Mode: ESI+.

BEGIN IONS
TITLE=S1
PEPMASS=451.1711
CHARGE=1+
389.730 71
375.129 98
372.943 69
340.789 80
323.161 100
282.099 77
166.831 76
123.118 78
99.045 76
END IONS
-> Not annotated. Eluted at 5.1 min.

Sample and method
Organism or sample type: Homo sapiens
MS platform: Q Exactive
Preparation in this study: Prewashed swabs wetted with 50% ethanol; extracts analyzed by data dependent LC-MS/MS on a Q Exactive.
Sample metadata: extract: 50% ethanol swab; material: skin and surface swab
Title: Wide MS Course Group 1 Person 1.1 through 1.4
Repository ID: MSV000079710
